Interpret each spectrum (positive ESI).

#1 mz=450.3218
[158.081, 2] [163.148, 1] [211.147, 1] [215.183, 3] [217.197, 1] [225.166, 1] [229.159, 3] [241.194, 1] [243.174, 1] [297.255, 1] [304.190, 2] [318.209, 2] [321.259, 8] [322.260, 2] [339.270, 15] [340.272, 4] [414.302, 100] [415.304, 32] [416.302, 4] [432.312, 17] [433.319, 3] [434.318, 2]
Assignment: [M+H]+ of C26H43NO5: Glycoursodeoxycholic acid, CC(CCC(=O)NCC(=O)O)C1CCC2C3C(O)CC4CC(O)CCC4(C)C3CCC12C, or an isomer much like it. Likely class: Steroids and steroid derivatives. Confidence 0.99. Eluted at 3.8 min.
Peaks: m/z 321.259 C24H33+; m/z 339.270 C24H35O+; m/z 414.302 C26H40NO3+; m/z 432.312 C26H42NO4+

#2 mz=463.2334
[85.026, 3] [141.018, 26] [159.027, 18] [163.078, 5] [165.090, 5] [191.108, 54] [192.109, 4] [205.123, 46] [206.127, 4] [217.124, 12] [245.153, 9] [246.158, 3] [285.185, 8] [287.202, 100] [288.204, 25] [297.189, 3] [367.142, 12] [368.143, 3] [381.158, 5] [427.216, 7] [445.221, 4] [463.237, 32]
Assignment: Ion formula C25H35O8+; adduct and structure open. Confidence 0.97. Eluted at 3.8 min.
Peaks: m/z 141.018 C6H5O4+; m/z 159.027 C6H7O5+; m/z 165.090 C10H13O2+; m/z 191.108 C12H15O2+; m/z 205.123 C13H17O2+; m/z 217.124 C14H17O2+; m/z 245.153 C16H21O2+; m/z 285.185 C19H25O2+; m/z 287.202 C19H27O2+; m/z 367.142 C18H23O8+; m/z 381.158 C19H25O8+; m/z 427.216 C25H31O6+; m/z 463.237 precursor

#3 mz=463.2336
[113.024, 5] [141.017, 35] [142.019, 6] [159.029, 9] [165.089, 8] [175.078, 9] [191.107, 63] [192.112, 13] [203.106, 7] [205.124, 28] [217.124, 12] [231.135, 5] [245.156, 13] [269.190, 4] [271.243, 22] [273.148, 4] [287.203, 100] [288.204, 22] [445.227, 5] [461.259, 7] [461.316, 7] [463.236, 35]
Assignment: Ion formula C25H35O8+; adduct and structure open. Confidence 0.97. Eluted at 3.8 min.
Peaks: m/z 113.024 C5H5O3+; m/z 141.017 C6H5O4+; m/z 159.029 C6H7O5+; m/z 165.089 C10H13O2+; m/z 191.107 C12H15O2+; m/z 203.106 C13H15O2+; m/z 205.124 C13H17O2+; m/z 217.124 C14H17O2+; m/z 231.135 C15H19O2+; m/z 245.156 C16H21O2+; m/z 269.190 C19H25O+; m/z 271.243 C20H31+; m/z 273.148 C17H21O3+; m/z 287.203 C19H27O2+; m/z 463.236 precursor

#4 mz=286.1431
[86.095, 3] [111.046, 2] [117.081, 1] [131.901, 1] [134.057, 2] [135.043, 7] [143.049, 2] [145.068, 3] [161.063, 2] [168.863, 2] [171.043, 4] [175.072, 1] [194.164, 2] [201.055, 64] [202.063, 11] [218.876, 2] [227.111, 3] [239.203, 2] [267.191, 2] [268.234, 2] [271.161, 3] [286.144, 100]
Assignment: Ion formula C17H20NO3+; adduct and structure open. Confidence 1.00. Eluted at 3.9 min.
Peaks: m/z 86.095 C5H12N+; m/z 135.043 C8H7O2+; m/z 171.043 C11H7O2+; m/z 201.055 C12H9O3+; m/z 286.144 precursor

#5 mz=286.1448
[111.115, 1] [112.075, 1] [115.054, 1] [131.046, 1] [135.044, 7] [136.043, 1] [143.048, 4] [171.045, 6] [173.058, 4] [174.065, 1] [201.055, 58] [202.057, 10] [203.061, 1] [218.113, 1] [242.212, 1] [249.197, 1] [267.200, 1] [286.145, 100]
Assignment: [M+H]+, C17H19NO3, O=C(C=CC=Cc1ccc2c(c1)OCO2)N1CCCCC1, Piperine [level 2]. (Alkaloids and derivatives). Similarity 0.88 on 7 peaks. Eluted at 3.9 min.
Peaks: m/z 112.075 C6H10NO+ (piece *C(=O)N1CCCCC1); m/z 115.054 C9H7+; m/z 135.044 C8H7O2+; m/z 143.048 C10H7O+; m/z 171.045 C11H7O2+; m/z 173.058 C11H9O2+ (piece *C=CC=Cc1ccc2c(c1)OCO2); m/z 201.055 C12H9O3+ (piece *C(=O)C=CC=Cc1ccc2c(c1)OCO2); m/z 286.145 precursor

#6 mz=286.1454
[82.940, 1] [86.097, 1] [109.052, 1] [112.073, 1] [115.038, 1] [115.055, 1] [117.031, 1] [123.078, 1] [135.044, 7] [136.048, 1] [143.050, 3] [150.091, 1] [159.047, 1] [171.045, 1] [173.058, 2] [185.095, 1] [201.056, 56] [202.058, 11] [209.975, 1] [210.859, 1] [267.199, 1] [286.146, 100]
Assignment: [M+H]+ of Piperine (C17H19NO3); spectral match. O=C(C=CC=Cc1ccc2c(c1)OCO2)N1CCCCC1 Regioisomers cannot be ruled out by MS2. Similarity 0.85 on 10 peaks. Eluted at 3.9 min.
Peaks: m/z 86.097 C5H12N+ (piece *N1CCCCC1); m/z 115.055 C9H7+; m/z 135.044 C8H7O2+; m/z 143.050 C10H7O+; m/z 150.091 C9H12NO+; m/z 171.045 C11H7O2+; m/z 173.058 C11H9O2+ (piece *C=CC=Cc1ccc2c(c1)OCO2); m/z 201.056 C12H9O3+ (piece *C(=O)C=CC=Cc1ccc2c(c1)OCO2); m/z 286.146 precursor

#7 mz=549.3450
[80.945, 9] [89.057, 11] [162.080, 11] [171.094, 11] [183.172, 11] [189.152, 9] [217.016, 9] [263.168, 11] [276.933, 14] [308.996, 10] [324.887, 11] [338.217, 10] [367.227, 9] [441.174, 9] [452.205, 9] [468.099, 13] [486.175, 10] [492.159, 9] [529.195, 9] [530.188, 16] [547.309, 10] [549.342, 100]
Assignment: Unknown. Eluted at 3.9 min.

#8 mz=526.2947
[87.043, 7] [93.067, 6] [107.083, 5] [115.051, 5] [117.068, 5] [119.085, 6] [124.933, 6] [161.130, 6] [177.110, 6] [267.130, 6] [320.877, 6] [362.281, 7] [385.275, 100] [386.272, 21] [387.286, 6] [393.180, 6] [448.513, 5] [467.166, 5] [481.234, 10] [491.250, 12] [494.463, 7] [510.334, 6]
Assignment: Level 3: LPE 22:6 | C27H44NO7P | [M+H]+. The chain is known only by its carbons and double bonds. Eluted at 4.2 min.
Peaks: m/z 87.043 C4H7O2+; m/z 117.068 C9H9+; m/z 119.085 C9H11+; m/z 161.130 C12H17+; m/z 385.275 C25H37O3+; m/z 387.286 C25H39O3+; m/z 393.180 C21H30O5P+; m/z 481.234 C25H38O7P+; m/z 491.250 C27H40O6P+

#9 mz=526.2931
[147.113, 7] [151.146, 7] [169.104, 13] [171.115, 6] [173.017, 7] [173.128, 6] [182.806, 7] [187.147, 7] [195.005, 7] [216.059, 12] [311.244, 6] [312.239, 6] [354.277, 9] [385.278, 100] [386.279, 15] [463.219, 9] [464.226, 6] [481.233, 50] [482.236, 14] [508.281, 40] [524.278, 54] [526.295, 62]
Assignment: lysophosphatidylethanolamine; LPE 22:6; C27H44NO7P; [M+H]+. Double-bond position and branching are not determined. Eluted at 4.2 min.
Peaks: m/z 171.115 C13H15+; m/z 187.147 C14H19+; m/z 195.005 C5H8O6P+; m/z 385.278 C25H37O3+; m/z 463.219 C25H36O6P+; m/z 481.233 C25H38O7P+; m/z 508.281 C27H43NO6P+; m/z 526.295 precursor

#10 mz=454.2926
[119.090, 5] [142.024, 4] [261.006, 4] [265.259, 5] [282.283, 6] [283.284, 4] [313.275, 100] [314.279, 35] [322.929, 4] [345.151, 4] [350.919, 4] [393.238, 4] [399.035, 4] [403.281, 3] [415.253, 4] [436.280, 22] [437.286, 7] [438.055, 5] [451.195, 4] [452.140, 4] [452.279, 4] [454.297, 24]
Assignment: [M+H]+ of LPE 16:0, C21H44NO7P (rule-based lipid annotation). The spectrum gives chain length, not branching or attachment site. Eluted at 4.3 min.
Peaks: m/z 313.275 C19H37O3+; m/z 436.280 C21H43NO6P+; m/z 454.297 precursor

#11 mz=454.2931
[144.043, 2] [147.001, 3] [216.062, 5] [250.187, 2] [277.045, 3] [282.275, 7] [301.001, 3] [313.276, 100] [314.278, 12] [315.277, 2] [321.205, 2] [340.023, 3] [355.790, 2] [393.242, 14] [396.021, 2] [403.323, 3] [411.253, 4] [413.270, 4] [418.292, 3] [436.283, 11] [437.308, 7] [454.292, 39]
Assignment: Lipid: LPE 16:0 (C21H44NO7P, [M+H]+). Branching and the place of the chain on the backbone are not determined. Eluted at 4.3 min.
Peaks: m/z 216.062 C5H15NO6P+; m/z 313.276 C19H37O3+; m/z 393.242 C19H38O6P+; m/z 413.270 C19H42O7P+; m/z 436.283 C21H43NO6P+; m/z 454.292 precursor

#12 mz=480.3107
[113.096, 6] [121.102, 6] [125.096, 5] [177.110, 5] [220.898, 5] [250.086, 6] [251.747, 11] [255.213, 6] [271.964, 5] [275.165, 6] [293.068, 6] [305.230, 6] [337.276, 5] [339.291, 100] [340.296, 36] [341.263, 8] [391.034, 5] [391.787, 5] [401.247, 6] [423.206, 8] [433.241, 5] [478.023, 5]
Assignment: LPE 18:1, C23H46NO7P, [M+H]+; lysophosphatidylethanolamine by its class-specific fragments. The chain is known only by its carbons and double bonds. Eluted at 4.4 min.
Peaks: m/z 113.096 C7H13O+; m/z 121.102 C9H13+; m/z 125.096 C8H13O+; m/z 177.110 C8H17O4+; m/z 255.213 C19H27+; m/z 337.276 C21H37O3+; m/z 339.291 C21H39O3+; m/z 401.247 C21H38O5P+

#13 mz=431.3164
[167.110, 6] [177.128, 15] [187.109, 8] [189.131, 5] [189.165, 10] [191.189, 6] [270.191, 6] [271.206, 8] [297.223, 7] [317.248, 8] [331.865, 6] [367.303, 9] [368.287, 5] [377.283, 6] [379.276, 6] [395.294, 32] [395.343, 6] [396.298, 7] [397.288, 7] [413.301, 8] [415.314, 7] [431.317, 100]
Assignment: Ion formula C27H43O4+; adduct and structure open. Confidence 0.90. Eluted at 4.4 min.
Peaks: m/z 177.128 C12H17O+; m/z 189.165 C14H21+; m/z 271.206 C19H27O+; m/z 297.223 C21H29O+; m/z 317.248 C21H33O2+; m/z 367.303 C26H39O+; m/z 377.283 C27H37O+; m/z 395.294 C27H39O2+; m/z 413.301 C27H41O3+; m/z 431.317 precursor

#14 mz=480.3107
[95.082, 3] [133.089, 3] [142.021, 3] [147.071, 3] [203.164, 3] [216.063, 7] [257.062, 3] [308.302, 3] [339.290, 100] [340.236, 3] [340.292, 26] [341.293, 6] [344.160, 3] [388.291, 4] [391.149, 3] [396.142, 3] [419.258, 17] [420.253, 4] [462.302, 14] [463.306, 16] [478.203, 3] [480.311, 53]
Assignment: [M+H]+ of LPE 18:1, C23H46NO7P (rule-based lipid annotation). Double-bond position and branching are not determined. Eluted at 4.4 min.
Peaks: m/z 216.063 C5H15NO6P+; m/z 339.290 C21H39O3+; m/z 419.258 C21H40O6P+; m/z 462.302 C23H45NO6P+; m/z 480.311 precursor

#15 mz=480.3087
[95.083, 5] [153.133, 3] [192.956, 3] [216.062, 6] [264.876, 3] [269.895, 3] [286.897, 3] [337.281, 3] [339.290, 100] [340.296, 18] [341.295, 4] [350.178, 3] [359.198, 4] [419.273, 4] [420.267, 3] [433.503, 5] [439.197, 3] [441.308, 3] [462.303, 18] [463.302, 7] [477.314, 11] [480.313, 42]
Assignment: lysophosphatidylethanolamine; LPE 18:1; C23H46NO7P; [M+H]+. Eluted at 4.4 min.
Peaks: m/z 216.062 C5H15NO6P+; m/z 339.290 C21H39O3+; m/z 462.303 C23H45NO6P+; m/z 480.313 precursor

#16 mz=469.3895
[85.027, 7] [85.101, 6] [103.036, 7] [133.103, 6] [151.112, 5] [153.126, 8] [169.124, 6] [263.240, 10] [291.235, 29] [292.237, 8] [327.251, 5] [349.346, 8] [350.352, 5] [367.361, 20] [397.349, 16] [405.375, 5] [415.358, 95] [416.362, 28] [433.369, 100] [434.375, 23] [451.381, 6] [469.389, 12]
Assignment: Best ion formula, uncertain: C28H53O5+. Confidence 0.74. Eluted at 5.4 min.
Peaks: m/z 85.027 C4H5O2+; m/z 85.101 C6H13+; m/z 151.112 C10H15O+; m/z 153.126 C10H17O+; m/z 169.124 C10H17O2+; m/z 263.240 C18H31O+; m/z 327.251 C19H35O4+; m/z 349.346 C24H45O+; m/z 367.361 C24H47O2+; m/z 397.349 C28H45O+; m/z 405.375 C27H49O2+; m/z 415.358 C28H47O2+; m/z 433.369 C28H49O3+; m/z 451.381 C28H51O4+; m/z 469.389 precursor

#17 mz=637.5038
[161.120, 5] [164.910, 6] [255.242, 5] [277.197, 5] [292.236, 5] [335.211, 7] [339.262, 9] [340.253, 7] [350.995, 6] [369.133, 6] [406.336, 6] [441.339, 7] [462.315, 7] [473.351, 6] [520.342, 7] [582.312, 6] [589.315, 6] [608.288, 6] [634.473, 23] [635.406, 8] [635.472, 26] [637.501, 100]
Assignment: Not annotated. Eluted at 5.7 min.

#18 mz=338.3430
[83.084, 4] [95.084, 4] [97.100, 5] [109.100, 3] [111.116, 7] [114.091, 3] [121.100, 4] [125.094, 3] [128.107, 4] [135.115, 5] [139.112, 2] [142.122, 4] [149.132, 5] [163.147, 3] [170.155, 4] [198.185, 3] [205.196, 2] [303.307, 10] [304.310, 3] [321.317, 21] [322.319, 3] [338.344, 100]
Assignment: Ion C22H44NO+, likely [M+H]+ of C22H43NO; structure open. Likely class: Fatty Acyls. Confidence 1.00. Eluted at 5.9 min.
Peaks: m/z 83.084 C6H11+; m/z 95.084 C7H11+; m/z 97.100 C7H13+; m/z 109.100 C8H13+; m/z 111.116 C8H15+; m/z 114.091 C6H12NO+; m/z 121.100 C9H13+; m/z 125.094 C8H13O+; m/z 128.107 C7H14NO+; m/z 135.115 C10H15+; m/z 139.112 C9H15O+; m/z 142.122 C8H16NO+; m/z 149.132 C11H17+; m/z 163.147 C12H19+; m/z 170.155 C10H20NO+; m/z 198.185 C12H24NO+; m/z 303.307 C22H39+; m/z 321.317 C22H41O+; m/z 338.344 precursor

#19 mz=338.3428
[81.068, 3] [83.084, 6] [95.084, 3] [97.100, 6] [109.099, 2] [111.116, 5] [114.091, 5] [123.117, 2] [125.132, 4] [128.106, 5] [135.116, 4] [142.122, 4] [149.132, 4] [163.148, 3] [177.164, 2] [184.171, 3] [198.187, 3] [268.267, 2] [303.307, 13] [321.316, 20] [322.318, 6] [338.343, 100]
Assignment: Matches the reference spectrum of FA 22:1 amide: C22H43NO, ion [M+H]+. Eluted at 5.9 min.
Peaks: m/z 81.068 C6H9+; m/z 83.084 C6H11+; m/z 95.084 C7H11+; m/z 97.100 C7H13+; m/z 109.099 C8H13+; m/z 111.116 C8H15+; m/z 114.091 C6H12NO+; m/z 123.117 C9H15+; m/z 125.132 C9H17+; m/z 128.106 C7H14NO+; m/z 135.116 C10H15+; m/z 142.122 C8H16NO+; m/z 149.132 C11H17+; m/z 163.148 C12H19+; m/z 177.164 C13H21+; m/z 184.171 C11H22NO+; m/z 198.187 C12H24NO+; m/z 303.307 C22H39+; m/z 321.316 C22H41O+; m/z 338.343 precursor

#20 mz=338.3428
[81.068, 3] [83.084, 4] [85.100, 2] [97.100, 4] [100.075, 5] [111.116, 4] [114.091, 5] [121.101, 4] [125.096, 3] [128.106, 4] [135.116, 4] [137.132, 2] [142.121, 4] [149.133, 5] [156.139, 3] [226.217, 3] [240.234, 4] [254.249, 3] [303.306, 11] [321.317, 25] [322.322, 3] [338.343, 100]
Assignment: [M+H]+ of FA 22:1 amide, C22H43NO. Confidence 0.94. Eluted at 5.9 min.
Peaks: m/z 81.068 C6H9+; m/z 85.100 C6H13+; m/z 97.100 C7H13+; m/z 100.075 C5H10NO+; m/z 111.116 C8H15+; m/z 114.091 C6H12NO+; m/z 121.101 C9H13+; m/z 125.096 C8H13O+; m/z 128.106 C7H14NO+; m/z 135.116 C10H15+; m/z 137.132 C10H17+; m/z 142.121 C8H16NO+; m/z 149.133 C11H17+; m/z 156.139 C9H18NO+; m/z 226.217 C14H28NO+; m/z 240.234 C15H30NO+; m/z 254.249 C16H32NO+; m/z 303.306 C22H39+; m/z 321.317 C22H41O+; m/z 338.343 precursor

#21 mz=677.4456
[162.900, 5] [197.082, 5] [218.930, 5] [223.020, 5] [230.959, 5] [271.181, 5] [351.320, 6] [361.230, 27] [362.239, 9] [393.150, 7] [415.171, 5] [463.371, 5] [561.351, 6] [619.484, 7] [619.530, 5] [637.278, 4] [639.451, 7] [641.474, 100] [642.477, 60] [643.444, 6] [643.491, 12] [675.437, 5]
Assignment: No confident match or formula. Eluted at 6.0 min.

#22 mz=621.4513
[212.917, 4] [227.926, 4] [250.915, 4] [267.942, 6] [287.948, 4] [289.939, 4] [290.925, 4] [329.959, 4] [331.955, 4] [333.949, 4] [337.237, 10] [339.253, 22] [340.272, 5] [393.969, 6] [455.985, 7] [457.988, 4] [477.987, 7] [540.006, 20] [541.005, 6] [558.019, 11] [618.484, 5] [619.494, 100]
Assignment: Not annotated. Eluted at 6.1 min.

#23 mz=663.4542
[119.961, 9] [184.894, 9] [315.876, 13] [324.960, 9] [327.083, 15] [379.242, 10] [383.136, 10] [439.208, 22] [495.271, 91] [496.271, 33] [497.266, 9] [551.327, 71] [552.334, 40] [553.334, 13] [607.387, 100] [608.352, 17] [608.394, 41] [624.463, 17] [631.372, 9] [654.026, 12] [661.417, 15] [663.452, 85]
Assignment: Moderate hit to Tris(2,4-di-tert-butylphenyl)phosphate, CC(C)(C)c1ccc(OP(=O)(Oc2ccc(C(C)(C)C)cc2C(C)(C)C)Oc2ccc(C(C)(C)C)cc2C(C)(C)C)c(C(C)(C)C)c1; C42H63O4P as [M+H]+. The formula is firmer than the structure. Class: Organic phosphoric acids and derivatives. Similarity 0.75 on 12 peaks. Eluted at 6.3 min.
Peaks: m/z 383.136 C22H24O4P+; m/z 439.208 C26H32O4P+; m/z 495.271 C30H40O4P+; m/z 551.327 C34H48O4P+; m/z 607.387 C38H56O4P+; m/z 663.452 precursor

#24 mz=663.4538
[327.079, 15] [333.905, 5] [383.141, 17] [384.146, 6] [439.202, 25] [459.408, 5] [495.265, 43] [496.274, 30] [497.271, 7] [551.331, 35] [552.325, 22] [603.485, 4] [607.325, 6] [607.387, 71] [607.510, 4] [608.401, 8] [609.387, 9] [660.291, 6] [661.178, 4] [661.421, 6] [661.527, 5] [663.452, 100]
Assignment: Tentative: Tris(2,4-di-tert-butylphenyl)phosphate (C42H63O4P, [M+H]+), CC(C)(C)c1ccc(OP(=O)(Oc2ccc(C(C)(C)C)cc2C(C)(C)C)Oc2ccc(C(C)(C)C)cc2C(C)(C)C)c(C(C)(C)C)c1, or a close isomer. (Organic acids and derivatives / Organic phosphoric acids and derivatives). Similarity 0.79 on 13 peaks. Eluted at 6.3 min.
Peaks: m/z 383.141 C22H24O4P+; m/z 439.202 C26H32O4P+; m/z 495.265 C30H40O4P+; m/z 551.331 C34H48O4P+; m/z 607.387 C38H56O4P+; m/z 663.452 precursor

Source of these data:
Organism or sample type: Homo sapiens
Mass spectrometer: maXis
Preparation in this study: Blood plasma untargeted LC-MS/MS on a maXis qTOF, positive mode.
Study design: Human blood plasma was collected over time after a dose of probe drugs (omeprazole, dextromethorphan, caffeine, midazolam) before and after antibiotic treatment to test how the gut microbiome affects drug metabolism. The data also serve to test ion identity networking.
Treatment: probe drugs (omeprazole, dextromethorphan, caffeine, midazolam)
Material: blood plasma
Clinical group: before antibiotics
Method: LC-MS/MS positive mode maXis
Time: 360 min after dosing
Study: INN - Drug Metabolism Blood
Accession: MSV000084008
